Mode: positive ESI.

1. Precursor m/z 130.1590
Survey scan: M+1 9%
ion at 86.097, 28
ion at 88.113, 999 C5H14N+
ion at 89.116, 24
ion at 113.960, 13
ion at 130.159, 732 C8H20N+ precursor
Interpretation: Ion formula C8H20N+; adduct and structure open. Likely class: Organonitrogen compounds. (p = 1.00). Retention 563 s. CE 55.

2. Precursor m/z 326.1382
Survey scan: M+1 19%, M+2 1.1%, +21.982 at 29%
ion at 50.075, 10
ion at 63.033, 11
ion at 72.045, 12
ion at 98.984, 47
ion at 104.071, 23
ion at 177.070, 16
ion at 178.077, 612 C14H10+•
ion at 179.085, 999 C14H11+
ion at 180.089, 80
ion at 217.958, 14
ion at 283.261, 14
Interpretation: Ion formula probably C19H20NO4+. Likely class: Fluorenes. (p = 0.82). Retention 543 s. CE 55.

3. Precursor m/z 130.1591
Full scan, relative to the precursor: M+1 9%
ion at 86.097, 17
ion at 88.113, 999 C5H14N+
ion at 89.116, 43
ion at 107.866, 12
ion at 130.159, 644 C8H20N+ precursor
Interpretation: Ion formula C8H20N+; adduct and structure open. Likely class: Organonitrogen compounds. (p = 1.00). Retention 544 s. CE 55.

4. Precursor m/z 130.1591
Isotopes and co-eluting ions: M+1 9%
ion at 86.097, 16
ion at 88.113, 999 C5H14N+
ion at 89.116, 27
ion at 130.159, 738 C8H20N+ precursor
Interpretation: Ion formula C8H20N+; adduct and structure open. Likely class: Organonitrogen compounds. (p = 1.00). Retention 534 s. CE 55.

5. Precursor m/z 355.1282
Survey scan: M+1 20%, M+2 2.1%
ion at 73.048, 36
ion at 91.058, 104
ion at 116.034, 20
ion at 178.077, 442 C14H10+•
ion at 179.085, 999 C14H11+
ion at 180.089, 91
ion at 268.978, 30
ion at 285.009, 17
Interpretation: C19H19N2O5+ fits the precursor and fragments; [M+H]+ of C19H18N2O5. Structure not assigned. Retention 541 s. CE 55.

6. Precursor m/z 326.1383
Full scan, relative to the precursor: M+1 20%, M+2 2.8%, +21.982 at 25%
ion at 72.045, 20
ion at 75.045, 18
ion at 87.045, 26
ion at 90.055, 10
ion at 98.984, 43
ion at 104.071, 39
ion at 115.039, 10
ion at 178.078, 612 C14H10+•
ion at 179.085, 999 C14H11+
ion at 180.089, 101
Interpretation: Ion formula probably C19H20NO4+. Likely class: Fluorenes. (p = 0.82). Retention 534 s. CE 55.

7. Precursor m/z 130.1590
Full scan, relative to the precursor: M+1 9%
ion at 86.097, 24
ion at 88.113, 999 C5H14N+
ion at 89.116, 44
ion at 130.159, 732 C8H20N+ precursor
Interpretation: Ion formula C8H20N+; adduct and structure open. Likely class: Organonitrogen compounds. (p = 1.00). Retention 553 s. CE 55.

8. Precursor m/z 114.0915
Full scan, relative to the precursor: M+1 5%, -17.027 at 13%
ion at 53.039, 11
ion at 55.019, 747 C3H3O+
ion at 55.055, 163 C4H7+
ion at 59.050, 108 C3H7O+
ion at 66.930, 11
ion at 67.055, 17
ion at 69.070, 160 C5H9+
ion at 72.938, 67
ion at 73.047, 22
ion at 73.066, 11
ion at 75.972, 11
ion at 79.055, 155 C6H7+
ion at 87.044, 445
ion at 90.948, 12
ion at 91.058, 73
ion at 95.086, 14
ion at 96.045, 29
ion at 96.081, 71 C6H10N+
ion at 97.065, 28
ion at 114.091, 999 C6H12NO+ precursor
Interpretation: Ion formula C6H12NO+; adduct and structure open. (p = 1.00). Retention 528 s. CE 55.

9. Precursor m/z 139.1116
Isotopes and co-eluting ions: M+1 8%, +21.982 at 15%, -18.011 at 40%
ion at 53.003, 12
ion at 53.039, 26
ion at 55.019, 115 C3H3O+
ion at 55.055, 200 C4H7+
ion at 57.071, 77 C4H9+
ion at 57.936, 113
ion at 59.050, 46 C3H7O+
ion at 65.039, 15
ion at 67.055, 56 C5H7+
ion at 69.034, 999 C4H5O+
ion at 69.071, 346 C5H9+
ion at 70.038, 47
ion at 74.097, 16
ion at 79.055, 149 C6H7+
ion at 81.070, 228 C6H9+
ion at 82.074, 24
ion at 83.050, 559 C5H7O+
ion at 84.053, 13
ion at 88.114, 11
ion at 91.055, 54 C7H7+
ion at 92.058, 19
ion at 93.045, 19
ion at 93.070, 254 C7H9+
ion at 94.074, 18
ion at 95.050, 48 C6H7O+
ion at 95.086, 131 C7H11+
ion at 96.089, 26
ion at 97.065, 202 C6H9O+
ion at 99.081, 60 C6H11O+
ion at 105.070, 53 C8H9+
ion at 111.080, 11
ion at 116.972, 131
ion at 121.028, 140
ion at 121.039, 45
ion at 121.101, 177 C9H13+
ion at 139.112, 479 C9H15O+ precursor
Interpretation: Likely formula C9H14O ([M+H]+, ion C9H15O+). (p = 0.93). Retention 554 s. CE 55.

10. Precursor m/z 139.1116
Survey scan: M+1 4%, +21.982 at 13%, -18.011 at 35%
ion at 53.003, 21
ion at 53.039, 25
ion at 55.019, 126 C3H3O+
ion at 55.055, 201 C4H7+
ion at 57.034, 21
ion at 57.071, 62 C4H9+
ion at 57.936, 107
ion at 59.050, 20
ion at 65.039, 13
ion at 67.055, 66 C5H7+
ion at 68.050, 12
ion at 69.034, 999 C4H5O+
ion at 69.071, 355 C5H9+
ion at 70.038, 13
ion at 79.055, 160 C6H7+
ion at 81.070, 215 C6H9+
ion at 82.074, 16
ion at 83.050, 566 C5H7O+
ion at 83.086, 12
ion at 91.055, 47 C7H7+
ion at 92.059, 12
ion at 93.045, 16
ion at 93.070, 280 C7H9+
ion at 94.074, 23
ion at 95.050, 71 C6H7O+
ion at 95.061, 12
ion at 95.086, 170 C7H11+
ion at 96.089, 22
ion at 97.065, 194 C6H9O+
ion at 99.081, 26
ion at 105.070, 57 C8H9+
ion at 116.972, 125
ion at 121.029, 146
ion at 121.040, 69
ion at 121.101, 149 C9H13+
ion at 139.112, 428 C9H15O+ precursor
Interpretation: Likely formula C9H14O ([M+H]+, ion C9H15O+). (p = 0.93). Retention 571 s. CE 55.

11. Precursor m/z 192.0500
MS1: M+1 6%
ion at 55.019, 907 C3H3O+
ion at 56.014, 14
ion at 59.050, 20
ion at 70.029, 43 C3H4NO+
ion at 87.045, 999 C4H7O2+
ion at 88.040, 11
ion at 88.048, 31
ion at 115.039, 902 C5H7O3+
ion at 116.035, 28
ion at 116.043, 41
ion at 119.049, 19
ion at 171.031, 10
Interpretation: Ion formula C6H10NO6+; adduct and structure open. (p = 1.00). Retention 529 s. CE 55.

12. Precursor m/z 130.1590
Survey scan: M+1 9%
ion at 86.097, 15
ion at 88.113, 999 C5H14N+
ion at 89.116, 25
ion at 130.159, 709 C8H20N+ precursor
Interpretation: Ion formula C8H20N+; adduct and structure open. Likely class: Organonitrogen compounds. (p = 1.00). Retention 573 s. CE 55.

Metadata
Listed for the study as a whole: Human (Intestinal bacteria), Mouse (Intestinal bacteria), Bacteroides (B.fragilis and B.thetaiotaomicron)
Instrument: Thermo Q-Exactive HF
Sample metadata: material: culture medium supernatant; method: Fmoc-derivatization-LC-HRMS; treatment: 13C-labelled inulin tracer; time: 24 h
Project: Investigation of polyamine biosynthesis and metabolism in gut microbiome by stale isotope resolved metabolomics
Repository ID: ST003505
